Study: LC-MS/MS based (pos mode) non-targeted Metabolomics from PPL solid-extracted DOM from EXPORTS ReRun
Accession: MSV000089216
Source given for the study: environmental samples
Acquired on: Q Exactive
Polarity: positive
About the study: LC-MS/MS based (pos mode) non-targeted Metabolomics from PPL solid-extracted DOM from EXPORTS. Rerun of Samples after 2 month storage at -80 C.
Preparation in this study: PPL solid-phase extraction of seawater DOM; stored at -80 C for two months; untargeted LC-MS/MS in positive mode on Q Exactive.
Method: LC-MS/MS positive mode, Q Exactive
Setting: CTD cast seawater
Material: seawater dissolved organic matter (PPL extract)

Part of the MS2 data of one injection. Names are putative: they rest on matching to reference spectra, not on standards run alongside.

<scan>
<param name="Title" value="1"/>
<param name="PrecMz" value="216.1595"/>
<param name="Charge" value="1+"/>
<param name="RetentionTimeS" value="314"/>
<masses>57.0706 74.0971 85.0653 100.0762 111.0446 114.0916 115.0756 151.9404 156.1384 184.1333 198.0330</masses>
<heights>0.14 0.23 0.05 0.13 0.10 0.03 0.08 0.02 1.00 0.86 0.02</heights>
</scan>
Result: Composition C11H22NO3+; not identified further.
Peak formulas, by exact mass: 57.0706: C4H9+; 74.0971: C4H12N+; 85.0653: C5H9O+; 100.0762: C5H10NO+; 111.0446: C6H7O2+; 115.0756: C6H11O2+; 156.1384: C9H18NO+ loss of C2H4O2; 184.1333: C10H18NO2+ loss of CH4O

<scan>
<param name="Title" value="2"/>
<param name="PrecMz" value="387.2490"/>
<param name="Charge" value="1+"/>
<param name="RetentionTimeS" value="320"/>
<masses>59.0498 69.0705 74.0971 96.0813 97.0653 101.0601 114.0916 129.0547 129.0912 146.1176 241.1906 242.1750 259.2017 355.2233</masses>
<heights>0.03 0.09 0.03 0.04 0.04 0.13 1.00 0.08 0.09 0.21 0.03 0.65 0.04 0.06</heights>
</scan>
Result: C19H35N2O6+; most likely C19H34N2O6 as [M+H]+. No structure assigned. Class: Fatty Acyls.
Chance of each structure for C19H34N2O6 [M+H]+: COC(=O)CCCCCNC(=O)CCCCCNC(=O)CCCCC(=O)O (in silico) 16%; not listed 84%
Peak formulas, by exact mass: 69.0705: C5H9+; 101.0601: C5H9O2+; 114.0916: C6H12NO+; 129.0547: C6H9O3+; 129.0912: C7H13O2+; 146.1176: C7H16NO2+; 242.1750: C13H24NO3+; 259.2017: C13H27N2O3+; 355.2233: C18H31N2O5+ loss of CH4O

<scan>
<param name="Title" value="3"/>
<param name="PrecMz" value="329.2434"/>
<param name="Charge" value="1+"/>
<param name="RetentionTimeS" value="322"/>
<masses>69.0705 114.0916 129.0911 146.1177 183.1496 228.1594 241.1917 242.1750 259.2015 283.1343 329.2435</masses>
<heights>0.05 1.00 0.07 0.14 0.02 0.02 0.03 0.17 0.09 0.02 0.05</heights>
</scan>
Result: C17H33N2O4+; most likely C17H32N2O4 as [M+H]+. No structure assigned. Class: Fatty Acyls.
Chance of each structure for C17H32N2O4 [M+H]+: methyl 6-[6-(butanoylamino)hexanoylamino]hexanoate, CCCC(=O)NCCCCCC(=O)NCCCCCC(=O)OC 30%; not listed 70%
Peak formulas, by exact mass: 69.0705: C5H9+; 114.0916: C6H12NO+; 129.0911: C7H13O2+; 146.1177: C7H16NO2+; 242.1750: C13H24NO3+ loss of C4H9NO; 259.2015: C13H27N2O3+ loss of C4H6O; 329.2435: precursor

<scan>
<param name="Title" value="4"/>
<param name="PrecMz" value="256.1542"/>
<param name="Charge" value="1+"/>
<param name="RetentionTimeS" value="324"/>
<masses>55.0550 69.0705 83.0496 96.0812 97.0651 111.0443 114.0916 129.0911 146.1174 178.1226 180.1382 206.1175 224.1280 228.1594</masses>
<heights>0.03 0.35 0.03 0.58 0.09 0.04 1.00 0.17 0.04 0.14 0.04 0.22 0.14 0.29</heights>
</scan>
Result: Composition C13H22NO4+; not identified further. Class: Fatty Acyls.
Peak formulas, by exact mass: 69.0705: C5H9+; 96.0812: C6H10N+; 97.0651: C6H9O+; 114.0916: C6H12NO+; 129.0911: C7H13O2+; 178.1226: C11H16NO+ loss of C2H6O3; 180.1382: C11H18NO+ loss of C2H4O3; 206.1175: C12H16NO2+ loss of CH6O2; 224.1280: C12H18NO3+ loss of CH4O; 228.1594: C12H22NO3+ loss of CO

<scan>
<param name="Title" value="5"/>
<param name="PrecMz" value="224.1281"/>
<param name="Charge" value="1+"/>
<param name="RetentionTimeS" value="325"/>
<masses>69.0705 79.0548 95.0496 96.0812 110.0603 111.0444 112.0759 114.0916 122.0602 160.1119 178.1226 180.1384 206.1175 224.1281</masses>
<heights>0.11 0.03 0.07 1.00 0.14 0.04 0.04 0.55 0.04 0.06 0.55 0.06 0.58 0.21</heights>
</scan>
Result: Composition C12H18NO3+; not identified further.
Peak formulas, by exact mass: 69.0705: C5H9+; 95.0496: C6H7O+; 96.0812: C6H10N+; 110.0603: C6H8NO+; 111.0444: C6H7O2+; 114.0916: C6H12NO+; 160.1119: C11H14N+ loss of CH2O2 + H2O; 178.1226: C11H16NO+ loss of CH2O2; 180.1384: C11H18NO+ loss of CO2; 206.1175: C12H16NO2+ loss of H2O; 224.1281: precursor

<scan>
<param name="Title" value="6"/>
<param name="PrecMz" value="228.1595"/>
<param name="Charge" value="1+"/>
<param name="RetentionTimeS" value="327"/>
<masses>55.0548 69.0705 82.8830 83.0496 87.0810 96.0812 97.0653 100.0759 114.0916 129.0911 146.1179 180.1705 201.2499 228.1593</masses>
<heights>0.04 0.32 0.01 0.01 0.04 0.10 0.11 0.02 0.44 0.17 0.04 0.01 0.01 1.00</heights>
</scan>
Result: Composition C12H22NO3+; not identified further. May be an in-source fragment.
Peak formulas, by exact mass: 55.0548: C4H7+; 69.0705: C5H9+; 87.0810: C5H11O+; 96.0812: C6H10N+; 97.0653: C6H9O+; 100.0759: C5H10NO+; 114.0916: C6H12NO+; 129.0911: C7H13O2+ loss of C5H9NO; 146.1179: C7H16NO2+ loss of C5H6O; 228.1593: precursor

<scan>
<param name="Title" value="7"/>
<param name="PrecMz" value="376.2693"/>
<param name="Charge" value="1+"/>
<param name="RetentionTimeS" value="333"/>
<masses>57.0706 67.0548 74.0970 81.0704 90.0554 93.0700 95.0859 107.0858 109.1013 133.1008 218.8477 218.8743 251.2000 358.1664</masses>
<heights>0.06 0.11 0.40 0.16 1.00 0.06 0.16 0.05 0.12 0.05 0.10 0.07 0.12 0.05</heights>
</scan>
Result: C19H38NO6+; most likely C19H37NO6 as [M+H]+. No structure assigned.
Chance of each structure for C19H37NO6 [M+H]+: CC(NC(=O)CCCCCCCC(O)C(O)CCCCCCO)C(=O)O (in silico) 12%; CN(CC(=O)O)C(=O)CCCCCCCC(O)C(O)CCCCCCO (in silico) 4%; not listed 84%
Peak formulas, by exact mass: 57.0706: C4H9+; 67.0548: C5H7+; 74.0970: C4H12N+; 81.0704: C6H9+; 90.0554: C3H8NO2+; 93.0700: C7H9+; 95.0859: C7H11+; 107.0858: C8H11+; 109.1013: C8H13+; 133.1008: C10H13+

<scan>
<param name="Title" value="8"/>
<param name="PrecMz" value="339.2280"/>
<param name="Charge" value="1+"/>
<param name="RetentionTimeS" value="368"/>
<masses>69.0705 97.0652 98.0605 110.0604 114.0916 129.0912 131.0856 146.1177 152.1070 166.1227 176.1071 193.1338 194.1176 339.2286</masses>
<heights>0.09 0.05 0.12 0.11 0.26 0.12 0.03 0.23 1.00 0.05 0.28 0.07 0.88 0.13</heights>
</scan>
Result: Composition C18H31N2O4+; not identified further. Class: Fatty Acyls.
Peak formulas, by exact mass: 69.0705: C5H9+; 97.0652: C6H9O+; 98.0605: C5H8NO+; 110.0604: C6H8NO+; 114.0916: C6H12NO+; 129.0912: C7H13O2+; 146.1177: C7H16NO2+; 152.1070: C9H14NO+; 166.1227: C10H16NO+; 176.1071: C11H14NO+; 193.1338: C11H17N2O+; 194.1176: C11H16NO2+; 339.2286: precursor

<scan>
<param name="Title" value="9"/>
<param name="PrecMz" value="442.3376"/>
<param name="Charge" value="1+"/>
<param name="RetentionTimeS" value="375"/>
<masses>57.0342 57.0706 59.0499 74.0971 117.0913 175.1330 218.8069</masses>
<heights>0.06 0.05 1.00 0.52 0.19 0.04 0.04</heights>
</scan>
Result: Composition C21H48NO8+; not identified further. Class: Organooxygen compounds.
Peak formulas, by exact mass: 57.0342: C3H5O+; 57.0706: C4H9+; 59.0499: C3H7O+; 117.0913: C6H13O2+

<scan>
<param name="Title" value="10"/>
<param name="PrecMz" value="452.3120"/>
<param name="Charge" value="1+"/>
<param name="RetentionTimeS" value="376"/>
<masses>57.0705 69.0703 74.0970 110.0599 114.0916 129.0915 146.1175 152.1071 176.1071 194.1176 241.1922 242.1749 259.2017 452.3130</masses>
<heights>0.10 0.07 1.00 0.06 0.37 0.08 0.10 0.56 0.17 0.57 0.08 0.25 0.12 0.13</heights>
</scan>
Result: C24H42N3O5+; most likely C24H41N3O5 as [M+H]+. No structure assigned.
Peak formulas, by exact mass: 57.0705: C4H9+; 69.0703: C5H9+; 74.0970: C4H12N+; 110.0599: C6H8NO+; 114.0916: C6H12NO+; 129.0915: C7H13O2+; 146.1175: C7H16NO2+; 152.1071: C9H14NO+; 176.1071: C11H14NO+; 194.1176: C11H16NO2+; 241.1922: C13H25N2O2+; 242.1749: C13H24NO3+; 259.2017: C13H27N2O3+; 452.3130: precursor

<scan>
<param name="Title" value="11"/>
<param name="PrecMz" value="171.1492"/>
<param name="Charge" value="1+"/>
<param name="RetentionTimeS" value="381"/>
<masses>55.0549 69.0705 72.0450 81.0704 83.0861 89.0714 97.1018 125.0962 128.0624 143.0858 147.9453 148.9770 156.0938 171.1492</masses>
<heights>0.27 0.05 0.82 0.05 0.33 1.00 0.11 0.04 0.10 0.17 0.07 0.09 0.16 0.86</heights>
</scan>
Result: C9H19N2O+; most likely C9H18N2O as [M+H]+. No structure assigned.
Chance of each structure for C9H18N2O [M+H]+: 3-Cyclohexyl-1,1-dimethylurea, CN(C)C(=O)NC1CCCCC1 42%; not listed 58%
Peak formulas, by exact mass: 55.0549: C4H7+; 69.0705: C5H9+; 72.0450: C3H6NO+ loss of C6H13N; 81.0704: C6H9+ loss of C3H10N2O; 83.0861: C6H11+ loss of C3H8N2O; 89.0714: C3H9N2O+ loss of C6H10; 97.1018: C7H13+ loss of C2H6N2O; 125.0962: C8H13O+ loss of CH6N2; 171.1492: precursor

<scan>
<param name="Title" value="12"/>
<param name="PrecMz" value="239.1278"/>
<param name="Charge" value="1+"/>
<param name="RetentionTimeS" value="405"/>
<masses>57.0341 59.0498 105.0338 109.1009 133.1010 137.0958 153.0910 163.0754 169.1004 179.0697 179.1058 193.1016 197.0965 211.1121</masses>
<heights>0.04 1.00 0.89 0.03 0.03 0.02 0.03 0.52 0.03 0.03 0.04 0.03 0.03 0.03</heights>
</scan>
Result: C13H19O4+; most likely C13H18O4 as [M+H]+. No structure assigned.
Chance of each structure for C13H18O4 [M+H]+: 2-[2-(2-methoxyethoxy)ethoxy]-1-phenylethanone, COCCOCCOCC(=O)c1ccccc1 14%; 1-(2-hydroxypropoxy)propan-2-yl benzoate, CC(O)COCC(C)OC(=O)c1ccccc1 9%; not listed 77%
Peak formulas, by exact mass: 59.0498: C3H7O+; 105.0338: C7H5O+; 163.0754: C10H11O2+ loss of C3H8O2

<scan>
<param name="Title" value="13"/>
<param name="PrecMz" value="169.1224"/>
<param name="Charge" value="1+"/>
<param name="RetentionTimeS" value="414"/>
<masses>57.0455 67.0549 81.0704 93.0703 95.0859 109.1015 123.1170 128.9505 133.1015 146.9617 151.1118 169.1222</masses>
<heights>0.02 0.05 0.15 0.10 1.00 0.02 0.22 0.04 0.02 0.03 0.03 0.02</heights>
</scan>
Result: Composition C10H17O2+; not identified further.
Peak formulas, by exact mass: 67.0549: C5H7+; 81.0704: C6H9+ loss of C4H8O2; 93.0703: C7H9+ loss of C3H8O2; 95.0859: C7H11+ loss of C3H6O2; 123.1170: C9H15+ loss of CH2O2; 169.1222: precursor

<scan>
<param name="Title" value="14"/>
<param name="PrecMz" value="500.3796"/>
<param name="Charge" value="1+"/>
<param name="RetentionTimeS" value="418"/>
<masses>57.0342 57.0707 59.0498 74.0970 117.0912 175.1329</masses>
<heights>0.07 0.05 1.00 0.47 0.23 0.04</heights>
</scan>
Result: Composition C24H54NO9+; not identified further. Class: Organooxygen compounds.
Peak formulas, by exact mass: 57.0342: C3H5O+; 57.0707: C4H9+; 59.0498: C3H7O+; 117.0912: C6H13O2+; 175.1329: C9H19O3+

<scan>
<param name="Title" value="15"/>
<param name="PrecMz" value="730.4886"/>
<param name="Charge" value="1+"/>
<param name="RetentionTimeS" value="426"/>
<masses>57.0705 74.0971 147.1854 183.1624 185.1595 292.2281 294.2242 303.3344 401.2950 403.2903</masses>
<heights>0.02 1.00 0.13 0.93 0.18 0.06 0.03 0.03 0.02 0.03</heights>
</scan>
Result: No confident match or formula.

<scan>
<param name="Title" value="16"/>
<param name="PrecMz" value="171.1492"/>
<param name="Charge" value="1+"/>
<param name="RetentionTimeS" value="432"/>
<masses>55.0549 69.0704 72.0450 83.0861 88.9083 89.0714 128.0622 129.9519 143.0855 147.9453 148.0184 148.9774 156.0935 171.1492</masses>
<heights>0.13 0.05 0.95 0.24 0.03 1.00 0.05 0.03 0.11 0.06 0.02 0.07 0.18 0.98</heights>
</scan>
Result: C9H19N2O+; most likely C9H18N2O as [M+H]+. No structure assigned.
Chance of each structure for C9H18N2O [M+H]+: 3-Cyclohexyl-1,1-dimethylurea, CN(C)C(=O)NC1CCCCC1 49%; not listed 51%
Peak formulas, by exact mass: 55.0549: C4H7+; 69.0704: C5H9+; 72.0450: C3H6NO+ loss of C6H13N; 83.0861: C6H11+ loss of C3H8N2O; 89.0714: C3H9N2O+ loss of C6H10; 171.1492: precursor

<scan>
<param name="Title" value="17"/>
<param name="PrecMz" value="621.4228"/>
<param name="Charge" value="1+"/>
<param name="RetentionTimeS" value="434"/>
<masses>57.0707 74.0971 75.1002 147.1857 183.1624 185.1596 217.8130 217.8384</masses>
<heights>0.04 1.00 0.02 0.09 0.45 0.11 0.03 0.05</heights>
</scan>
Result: No confident match or formula.

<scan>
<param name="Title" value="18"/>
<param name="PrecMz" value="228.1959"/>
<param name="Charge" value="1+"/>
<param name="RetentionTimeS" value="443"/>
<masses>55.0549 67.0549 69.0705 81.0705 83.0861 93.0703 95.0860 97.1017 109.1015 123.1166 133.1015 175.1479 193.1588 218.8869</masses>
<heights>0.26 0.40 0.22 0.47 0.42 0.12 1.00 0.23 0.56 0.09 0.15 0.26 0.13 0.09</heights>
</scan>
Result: Composition C13H26NO2+; not identified further. Class: Fatty Acyls.
Peak formulas, by exact mass: 55.0549: C4H7+; 67.0549: C5H7+; 69.0705: C5H9+; 81.0705: C6H9+; 83.0861: C6H11+; 93.0703: C7H9+; 95.0860: C7H11+; 97.1017: C7H13+; 109.1015: C8H13+; 123.1166: C9H15+; 133.1015: C10H13+ loss of C3H13NO2; 175.1479: C13H19+ loss of 2 H2O + NH3; 193.1588: C13H21O+ loss of H2O + NH3

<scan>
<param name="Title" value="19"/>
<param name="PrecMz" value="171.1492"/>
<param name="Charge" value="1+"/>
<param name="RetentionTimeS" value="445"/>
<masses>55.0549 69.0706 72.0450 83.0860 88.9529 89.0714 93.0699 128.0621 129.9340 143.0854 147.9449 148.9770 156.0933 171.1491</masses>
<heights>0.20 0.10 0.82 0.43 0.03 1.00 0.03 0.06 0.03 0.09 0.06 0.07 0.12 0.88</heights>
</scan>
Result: C9H19N2O+; most likely C9H18N2O as [M+H]+. No structure assigned.
Chance of each structure for C9H18N2O [M+H]+: 3-Cyclohexyl-1,1-dimethylurea, CN(C)C(=O)NC1CCCCC1 49%; not listed 51%
Peak formulas, by exact mass: 55.0549: C4H7+; 69.0706: C5H9+; 72.0450: C3H6NO+ loss of C6H13N; 83.0860: C6H11+ loss of C3H8N2O; 89.0714: C3H9N2O+ loss of C6H10; 171.1491: precursor

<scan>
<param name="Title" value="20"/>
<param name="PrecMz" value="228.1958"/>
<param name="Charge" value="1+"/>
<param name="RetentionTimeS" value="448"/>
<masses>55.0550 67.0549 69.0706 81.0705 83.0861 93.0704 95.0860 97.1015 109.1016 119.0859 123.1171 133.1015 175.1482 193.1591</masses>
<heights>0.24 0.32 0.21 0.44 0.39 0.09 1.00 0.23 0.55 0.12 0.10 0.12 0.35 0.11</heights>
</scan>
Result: Composition C13H26NO2+; not identified further. Class: Fatty Acyls.
Peak formulas, by exact mass: 55.0550: C4H7+; 67.0549: C5H7+; 69.0706: C5H9+; 81.0705: C6H9+; 83.0861: C6H11+; 93.0704: C7H9+; 95.0860: C7H11+; 97.1015: C7H13+; 109.1016: C8H13+; 119.0859: C9H11+; 123.1171: C9H15+; 133.1015: C10H13+ loss of C3H13NO2; 175.1482: C13H19+ loss of 2 H2O + NH3; 193.1591: C13H21O+ loss of H2O + NH3

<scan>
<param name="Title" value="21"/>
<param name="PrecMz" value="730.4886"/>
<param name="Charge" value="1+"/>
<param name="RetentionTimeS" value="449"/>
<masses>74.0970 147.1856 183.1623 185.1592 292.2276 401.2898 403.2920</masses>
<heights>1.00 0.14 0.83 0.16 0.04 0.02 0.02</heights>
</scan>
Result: No annotation.

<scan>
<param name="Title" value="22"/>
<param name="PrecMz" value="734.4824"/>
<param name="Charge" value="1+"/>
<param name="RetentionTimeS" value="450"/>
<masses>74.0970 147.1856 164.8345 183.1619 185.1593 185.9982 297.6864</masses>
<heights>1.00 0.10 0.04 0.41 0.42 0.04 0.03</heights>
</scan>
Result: No annotation.

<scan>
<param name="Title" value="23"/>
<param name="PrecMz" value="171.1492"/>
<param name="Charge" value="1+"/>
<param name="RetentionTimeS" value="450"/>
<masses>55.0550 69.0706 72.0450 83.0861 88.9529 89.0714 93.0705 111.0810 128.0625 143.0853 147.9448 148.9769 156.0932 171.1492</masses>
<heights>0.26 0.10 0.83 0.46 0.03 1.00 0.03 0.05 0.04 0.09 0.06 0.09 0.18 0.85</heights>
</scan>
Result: C9H19N2O+; most likely C9H18N2O as [M+H]+. No structure assigned.
Chance of each structure for C9H18N2O [M+H]+: 3-Cyclohexyl-1,1-dimethylurea, CN(C)C(=O)NC1CCCCC1 49%; not listed 51%
Peak formulas, by exact mass: 55.0550: C4H7+; 69.0706: C5H9+; 72.0450: C3H6NO+ loss of C6H13N; 83.0861: C6H11+ loss of C3H8N2O; 89.0714: C3H9N2O+ loss of C6H10; 111.0810: C7H11O+ loss of C2H8N2; 171.1492: precursor

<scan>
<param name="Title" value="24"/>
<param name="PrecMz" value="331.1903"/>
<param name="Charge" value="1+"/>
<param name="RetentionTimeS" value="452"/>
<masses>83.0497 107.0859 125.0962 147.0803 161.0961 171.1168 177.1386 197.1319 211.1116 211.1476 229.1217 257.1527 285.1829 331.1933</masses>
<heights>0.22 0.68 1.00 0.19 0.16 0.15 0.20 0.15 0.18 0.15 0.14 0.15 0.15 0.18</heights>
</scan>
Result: Composition C20H27O4+; not identified further.
Peak formulas, by exact mass: 83.0497: C5H7O+; 107.0859: C8H11+; 125.0962: C8H13O+; 147.0803: C10H11O+; 161.0961: C11H13O+; 171.1168: C13H15+; 211.1116: C15H15O+; 331.1933: precursor

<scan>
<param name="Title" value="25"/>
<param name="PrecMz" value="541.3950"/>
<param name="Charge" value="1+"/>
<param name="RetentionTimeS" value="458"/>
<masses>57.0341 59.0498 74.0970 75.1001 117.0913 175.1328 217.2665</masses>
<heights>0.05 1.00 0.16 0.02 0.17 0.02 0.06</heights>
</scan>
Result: Level 2: PPG (9) | C27H56O10 | [M+H]+ | CC(O)COC(C)COC(C)COC(C)COC(C)COC(C)COC(C)COC(C)COC(C)CO.
Peak formulas, by exact mass: 57.0341: C3H5O+; 59.0498: C3H7O+; 117.0913: C6H13O2+; 175.1328: C9H19O3+

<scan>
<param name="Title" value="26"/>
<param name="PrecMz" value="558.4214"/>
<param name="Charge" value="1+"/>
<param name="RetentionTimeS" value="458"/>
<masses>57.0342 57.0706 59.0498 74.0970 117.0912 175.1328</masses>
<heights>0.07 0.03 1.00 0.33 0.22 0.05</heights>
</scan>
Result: Composition C27H60NO10+; not identified further. Class: Organooxygen compounds.
Peak formulas, by exact mass: 57.0342: C3H5O+; 59.0498: C3H7O+; 117.0912: C6H13O2+; 175.1328: C9H19O3+

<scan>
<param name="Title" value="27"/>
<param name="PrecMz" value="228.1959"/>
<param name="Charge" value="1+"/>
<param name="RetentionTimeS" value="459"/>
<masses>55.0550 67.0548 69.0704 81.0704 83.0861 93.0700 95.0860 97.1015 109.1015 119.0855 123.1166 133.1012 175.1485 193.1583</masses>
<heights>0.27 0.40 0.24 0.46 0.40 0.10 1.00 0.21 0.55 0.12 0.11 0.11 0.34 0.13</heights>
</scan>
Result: Composition C13H26NO2+; not identified further.
Peak formulas, by exact mass: 55.0550: C4H7+; 67.0548: C5H7+; 69.0704: C5H9+; 81.0704: C6H9+; 83.0861: C6H11+; 93.0700: C7H9+; 95.0860: C7H11+; 97.1015: C7H13+; 109.1015: C8H13+; 119.0855: C9H11+; 123.1166: C9H15+; 133.1012: C10H13+ loss of C3H13NO2; 175.1485: C13H19+ loss of 2 H2O + NH3; 193.1583: C13H21O+ loss of H2O + NH3

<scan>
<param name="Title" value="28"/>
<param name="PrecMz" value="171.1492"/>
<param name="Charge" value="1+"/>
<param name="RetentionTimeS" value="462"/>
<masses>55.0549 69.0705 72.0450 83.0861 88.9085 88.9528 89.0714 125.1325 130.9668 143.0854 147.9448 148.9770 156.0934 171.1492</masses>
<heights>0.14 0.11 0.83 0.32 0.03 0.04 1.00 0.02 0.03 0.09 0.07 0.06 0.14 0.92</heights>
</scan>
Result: C9H19N2O+; most likely C9H18N2O as [M+H]+. No structure assigned.
Chance of each structure for C9H18N2O [M+H]+: 3-Cyclohexyl-1,1-dimethylurea, CN(C)C(=O)NC1CCCCC1 49%; not listed 51%
Peak formulas, by exact mass: 55.0549: C4H7+; 69.0705: C5H9+; 72.0450: C3H6NO+ loss of C6H13N; 83.0861: C6H11+ loss of C3H8N2O; 89.0714: C3H9N2O+ loss of C6H10; 171.1492: precursor

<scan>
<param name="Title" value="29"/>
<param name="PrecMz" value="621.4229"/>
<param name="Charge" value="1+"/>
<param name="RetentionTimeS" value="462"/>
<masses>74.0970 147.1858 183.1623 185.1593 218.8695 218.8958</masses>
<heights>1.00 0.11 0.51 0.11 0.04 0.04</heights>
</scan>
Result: No annotation.

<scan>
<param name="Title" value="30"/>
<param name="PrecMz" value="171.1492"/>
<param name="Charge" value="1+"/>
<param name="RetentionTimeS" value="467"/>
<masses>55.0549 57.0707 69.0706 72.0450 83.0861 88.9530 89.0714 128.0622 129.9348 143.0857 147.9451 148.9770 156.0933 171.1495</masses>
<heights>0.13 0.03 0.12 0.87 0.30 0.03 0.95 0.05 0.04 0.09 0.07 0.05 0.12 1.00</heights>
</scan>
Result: C9H19N2O+; most likely C9H18N2O as [M+H]+. No structure assigned.
Chance of each structure for C9H18N2O [M+H]+: 3-Cyclohexyl-1,1-dimethylurea, CN(C)C(=O)NC1CCCCC1 49%; not listed 51%
Peak formulas, by exact mass: 55.0549: C4H7+; 69.0706: C5H9+; 72.0450: C3H6NO+ loss of C6H13N; 83.0861: C6H11+ loss of C3H8N2O; 89.0714: C3H9N2O+ loss of C6H10; 171.1495: precursor

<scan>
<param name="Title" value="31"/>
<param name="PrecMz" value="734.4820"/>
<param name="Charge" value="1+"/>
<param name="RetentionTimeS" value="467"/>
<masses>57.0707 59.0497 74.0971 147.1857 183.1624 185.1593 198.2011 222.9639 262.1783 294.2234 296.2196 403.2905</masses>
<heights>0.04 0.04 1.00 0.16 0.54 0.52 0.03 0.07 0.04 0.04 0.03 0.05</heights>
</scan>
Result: Not annotated.

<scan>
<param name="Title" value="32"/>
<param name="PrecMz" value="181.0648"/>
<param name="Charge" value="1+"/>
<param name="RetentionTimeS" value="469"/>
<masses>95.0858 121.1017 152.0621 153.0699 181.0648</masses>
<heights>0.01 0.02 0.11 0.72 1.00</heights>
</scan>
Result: Composition C13H9O+; not identified further.
Chance of each structure: Fluorenone, O=C1c2ccccc2-c2ccccc21 as [M+H]+ 30%; 2-phenylbenzoic acid, O=C(O)c1ccccc1-c1ccccc1 as [M+H-H2O]+ 3%; not listed 67%
Peak formulas, by exact mass: 152.0621: C12H8+•; 153.0699: C12H9+ loss of CO; 181.0648: precursor

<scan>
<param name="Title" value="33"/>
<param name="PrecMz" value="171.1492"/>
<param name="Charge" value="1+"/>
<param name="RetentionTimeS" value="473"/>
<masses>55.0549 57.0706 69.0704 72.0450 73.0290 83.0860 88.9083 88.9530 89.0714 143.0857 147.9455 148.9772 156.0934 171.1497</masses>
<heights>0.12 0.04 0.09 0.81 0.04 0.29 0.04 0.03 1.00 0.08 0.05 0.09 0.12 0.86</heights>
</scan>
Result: C9H19N2O+; most likely C9H18N2O as [M+H]+. No structure assigned.
Chance of each structure for C9H18N2O [M+H]+: 3-Cyclohexyl-1,1-dimethylurea, CN(C)C(=O)NC1CCCCC1 49%; not listed 51%
Peak formulas, by exact mass: 55.0549: C4H7+; 57.0706: C4H9+; 69.0704: C5H9+; 72.0450: C3H6NO+ loss of C6H13N; 83.0860: C6H11+ loss of C3H8N2O; 89.0714: C3H9N2O+ loss of C6H10; 171.1497: precursor
